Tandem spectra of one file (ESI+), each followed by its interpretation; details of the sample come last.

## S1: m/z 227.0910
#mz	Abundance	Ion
181.0488	999	C9H9O4+ (C2H6O lost)
140.0464	400	C7H8O3+•
171.0627	320
123.1157	247
131.0853	158	C10H11+ (CH4O5 lost)
153.0536	157	C8H9O3+ (C3H6O2 lost)
167.0739	132
125.0564	104
163.0809	93
111.0421	92
103.0536	90	C8H7+
182.0484	90
149.0934	87
179.0708	79	C10H11O3+ (CH4O2 lost)
Interpretation: The ion is C11H15O5+. Elutes at 2.5 min.

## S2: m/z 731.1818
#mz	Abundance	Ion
377.0848	999
163.0351	150
378.0842	148
383.1285	136	C25H19O4+
215.0513	78
381.1270	50	C29H17O+
387.1718	48	C27H24NaO+
359.0671	43
379.0894	43
399.1320	37
373.1729	37
427.1623	36
391.1687	35
491.0859	35
Interpretation: The ion is C32H36NaO18+. Elutes at 1.4 min.

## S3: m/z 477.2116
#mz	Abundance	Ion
137.0593	999	C8H9O2+
151.0759	539	C9H11O2+
175.0752	473	C11H11O2+
189.0904	332	C12H13O2+
195.1019	298	C11H15O3+
255.1008	244	C16H15O3+
285.1138	226
287.1289	222	C17H19O4+
367.1544	153	C22H23O5+
227.1065	148	C15H15O2+
203.0695	135	C12H11O3+
177.0538	131	C10H9O3+
311.1295	130
323.1282	120
Interpretation: Ion C25H33O9+, likely [M+H]+ of C25H32O9; structure open. Elutes at 3.4 min.

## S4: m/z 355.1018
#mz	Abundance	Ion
163.0388	999	C9H7O3+
135.0439	178	C8H7O2+
145.0287	160	C9H5O2+
164.0422	100
117.0333	46	C8H5O+
136.0461	13
107.0499	10
Interpretation: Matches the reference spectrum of Chlorogenic Acid. Formula C16H18O9, ion [M+H]+, structure O=C(C=Cc1ccc(O)c(O)c1)OC1CC(O)(C(=O)O)CC(O)C1O. Could also be Cryptochlorogenic acid (O=C(C=Cc1ccc(O)c(O)c1)OC1C(O)CC(O)(C(=O)O)CC1O). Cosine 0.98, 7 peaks. Elutes at 2.0 min.

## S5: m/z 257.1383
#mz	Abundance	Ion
137.0594	999	C8H9O2+
133.0646	244	C9H9O+
105.0698	215	C8H9+
138.0632	87
122.0365	85
165.0913	48	C10H13O2+ (C3H8O3 lost)
175.0741	48
103.0558	43
163.0743	39
135.0428	31
134.0673	30
167.0663	22
131.0498	21
203.1023	19
Interpretation: Ion C13H21O5+, likely [M+H]+ of C13H20O5; structure open. Elutes at 2.5 min.
Candidates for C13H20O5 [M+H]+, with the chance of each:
2-[4-(3-Hydroxypropyl)-2-methoxyphenoxy]-1,3-propanediol, COc1cc(CCCO)ccc1OC(CO)CO 0.50
other 0.50

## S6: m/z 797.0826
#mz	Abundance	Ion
277.0339	999	C13H9O7+
303.0132	747
337.0187	334	C14H9O10+
351.0339	182	C15H11O10+
235.0239	154	C11H7O6+
278.0368	123
275.0186	114	C13H7O7+
304.0165	104
319.0081	89
276.0258	63
221.0076	63
109.0287	59	C6H5O2+
797.0826	57	C35H25O22+ (precursor)
333.0239	54	C15H9O9+
Interpretation: The ion is C35H25O22+. Elutes at 3.0 min.

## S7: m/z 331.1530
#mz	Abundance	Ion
137.0591	999	C8H9O2+
227.1059	695	C15H15O2+
195.0799	559	C14H11O+
253.0839	549
151.0746	543	C9H11O2+
253.1208	429
285.1108	351	C17H17O4+ (C2H6O lost)
255.0986	321
225.0904	317	C15H13O2+
221.0947	288
221.0591	285
193.1006	261	C15H13+
189.0906	257	C12H13O2+
269.0790	255
Interpretation: The ion is C19H23O5+. Elutes at 3.3 min.

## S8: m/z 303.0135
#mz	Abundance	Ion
303.0135	999	C14H7O8+ (precursor)
275.0187	399	C13H7O7+ (CO lost)
257.0077	389
285.0026	312
247.0233	112	C12H7O6+ (C2O2 lost)
259.0232	76	C13H7O6+ (CO2 lost)
201.0176	69
231.0275	69
229.0123	68
258.0110	58
276.0216	57
286.0056	56
203.0331	28	C11H7O4+ (C3O4 lost)
213.0155	26
Interpretation: Neutral formula C14H6O8 ([M+H]+); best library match Ellagic acid, SMILES O=c1oc2c(O)c(O)cc3c(=O)oc4c(O)c(O)cc1c4c23. Co-elutes with S6, which gives this ion as a fragment: possibly formed in the source. Elutes at 3.1 min.

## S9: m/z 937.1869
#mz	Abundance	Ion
153.0180	999	C7H5O4+
299.0757	179	C13H15O8+
469.0964	154	C20H21O13+
154.0214	73
317.0859	39
470.0991	30
300.0790	25
451.0870	18
281.0656	13
171.0281	12
Interpretation: The ion is C40H41O26+. Elutes at 2.7 min.

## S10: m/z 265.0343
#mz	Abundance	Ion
265.0336	999	C12H9O7+ (precursor)
191.0344	632	C10H7O4+ (C2H2O3 lost)
219.0280	370	C11H7O5+ (CH2O2 lost)
163.0385	212	C9H7O3+
173.0237	121
247.0257	115
192.0380	88
175.0399	75	C10H7O3+ (C2H2O4 lost)
145.0299	61
147.0440	60	C9H7O2+
179.0342	56	C9H7O4+ (C3H2O3 lost)
203.0356	54
220.0304	46
117.0352	41
Interpretation: Ion C12H9O7+, likely [M+H]+ of C12H8O7; structure open. Elutes at 3.2 min.
Candidates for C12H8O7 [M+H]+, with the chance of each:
Purpurogallin-4-carboxylic acid, O=C(O)c1cc(O)c(=O)c2c(O)c(O)c(O)cc2c1 0.13
O=C1CC(O)c2c1oc(=O)c1cc(O)c(O)c(O)c21 0.03
other 0.84

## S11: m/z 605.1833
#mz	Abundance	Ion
605.1805	999	C27H34NaO14+ (precursor)
191.0309	202	C8H8NaO4+
153.0170	176
347.0968	163	C14H19O10+
335.1099	80	C15H20NaO7+
603.2950	80
301.0755	68	C9H17O11+
281.0808	46	C17H13O4+
307.1177	40	C16H19O6+
497.1254	40	C20H26NaO13+
137.0189	37
147.1183	37
189.0918	37	C12H13O2+
129.0564	36
Interpretation: The ion is C27H34NaO14+. Elutes at 3.4 min.

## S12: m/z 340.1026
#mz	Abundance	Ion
178.0499	999	C9H8NO3+
147.0440	278	C9H7O2+
179.0518	104
277.0348	44	C13H9O7+ (C2H9NO lost)
148.0479	40
132.0436	20
119.0515	20
259.0230	16
291.0975	15
180.0611	15
109.0277	12
323.1317	11
187.0817	10
Interpretation: Ion C15H18NO8+, likely [M+H]+ of C15H17NO8; structure open. Elutes at 2.6 min.
Candidates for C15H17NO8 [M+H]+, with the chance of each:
O=c1[nH]c2ccccc2c(O)c1OC1OC(CO)C(O)C(O)C1O (in silico) 0.06
O=c1[nH]c2ccccc2c(OC2OC(CO)C(O)C(O)C2O)c1O 0.05
other 0.89

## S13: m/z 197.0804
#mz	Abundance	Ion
151.0396	999	C8H7O3+ (C2H6O lost)
149.0581	151
140.0464	144	C7H8O3+•
137.0641	103
97.0278	95	C5H5O2+
152.0409	89
141.0536	83	C7H9O3+ (C3H4O lost)
113.9665	82
135.0452	76
136.0120	69
153.0690	69
138.0368	64
122.0419	62
149.0877	61
Interpretation: Ion C10H13O4+, likely [M+H]+ of C10H12O4; structure open. Elutes at 2.2 min.

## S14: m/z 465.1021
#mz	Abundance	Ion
303.0494	999	C15H11O7+
319.0450	246	C15H11O8+
304.0528	163
153.0186	123	C7H5O4+
269.1356	68
320.0477	43
305.0550	21
127.0371	12
229.0506	11
193.0835	10
Interpretation: The ion is C21H21O12+. Elutes at 3.1 min.

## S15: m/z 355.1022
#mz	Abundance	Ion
163.0392	999	C9H7O3+
135.0442	185	C8H7O2+
145.0281	140	C9H5O2+
164.0409	78
117.0343	43	C8H5O+
107.0502	20
146.0302	18
193.0500	17
133.0284	13
147.0451	11
Interpretation: [M+H]+ of Chlorogenic Acid (C16H18O9); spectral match. O=C(C=Cc1ccc(O)c(O)c1)OC1CC(O)(C(=O)O)CC(O)C1O Ambiguous: Cryptochlorogenic acid (O=C(C=Cc1ccc(O)c(O)c1)OC1C(O)CC(O)(C(=O)O)CC1O) fits too. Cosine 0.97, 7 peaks. Elutes at 1.3 min.

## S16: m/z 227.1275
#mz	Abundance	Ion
131.0858	999	C10H11+ (C2H8O4 lost)
149.0955	899	C10H13O+ (C2H6O3 lost)
145.1012	477	C11H13+ (CH6O4 lost)
107.0859	431	C8H11+
105.0692	362	C8H9+
121.0660	347
191.1064	345	C12H15O2+ (2 H2O lost)
121.1018	202	C9H13+
132.0887	194
129.0693	189	C10H9+ (C2H10O4 lost)
117.0711	178
163.1106	159
137.0978	134
107.0482	133	C7H7O+
Interpretation: Tentative: 12-hydroxyjasmonic acid (C12H18O4, [M+H]+), O=C(O)CC1CCC(=O)C1CC=CCCO, or a close isomer. Elutes at 2.7 min.

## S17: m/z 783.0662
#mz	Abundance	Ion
277.0343	999	C13H9O7+
303.0139	840
337.0206	321	C14H9O10+
278.0384	169
304.0165	142
275.0176	123	C13H7O7+
783.0638	107	C34H23O22+ (precursor)
253.0332	99	C11H9O7+
221.0090	92
321.0234	90	C14H9O9+
463.0504	77	C20H15O13+
276.0267	76
411.1653	73
319.0095	68
Interpretation: The ion is C34H23O22+. Elutes at 2.5 min.

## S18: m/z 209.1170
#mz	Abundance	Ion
131.0852	999	C10H11+ (C2H6O3 lost)
109.0655	903	C7H9O+
149.0959	720	C10H13O+ (C2H4O2 lost)
107.0860	622	C8H11+
121.0645	414	C8H9O+ (C4H8O2 lost)
105.0682	388
107.0489	370	C7H7O+
191.1073	280	C12H15O2+ (H2O lost)
145.1011	276	C11H13+ (CH2O2 + H2O lost)
132.0879	256
129.0676	245
133.1010	173	C10H13+ (C2H4O3 lost)
106.0745	166
116.0594	160
Interpretation: The ion is C12H17O3+. Elutes at 2.8 min.

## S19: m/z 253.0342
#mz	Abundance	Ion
179.0340	999	C9H7O4+ (C2H2O3 lost)
207.0282	711	C10H7O5+ (CH2O2 lost)
133.0298	479
151.0372	446
136.0608	283
208.0325	271
163.0378	187
235.0237	179	C11H7O6+ (H2O lost)
191.0318	150
253.0358	144	C11H9O7+ (precursor)
135.0448	135	C8H7O2+
161.0235	134	C9H5O3+ (C2H4O4 lost)
133.0653	118
234.1361	109
Interpretation: Ion C11H9O7+, likely [M+H]+ of C11H8O7; structure open. Elutes at 2.0 min.

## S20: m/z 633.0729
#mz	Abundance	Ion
153.0186	999	C7H5O4+
337.0179	163	C14H9O10+
463.0540	111
319.0102	108
127.0391	66	C6H7O3+
297.0567	59
154.0220	58
445.0386	43	C20H13O12+
109.0288	42	C6H5O2+
615.0590	38
273.0092	33
235.0208	31
245.0060	31
263.0209	28
Interpretation: The ion is C27H21O18+. Elutes at 2.9 min.

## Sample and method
Organism: Acer (maple)
Instrument: maXis
Sample: extract: dichloromethane-methanol (2:1); material: maple leaves; method: C18 reversed phase LC, maXis Q-TOF, ESI positive
Data set: 3D Atta texana fungus garden deconstruction - raw data
Accession: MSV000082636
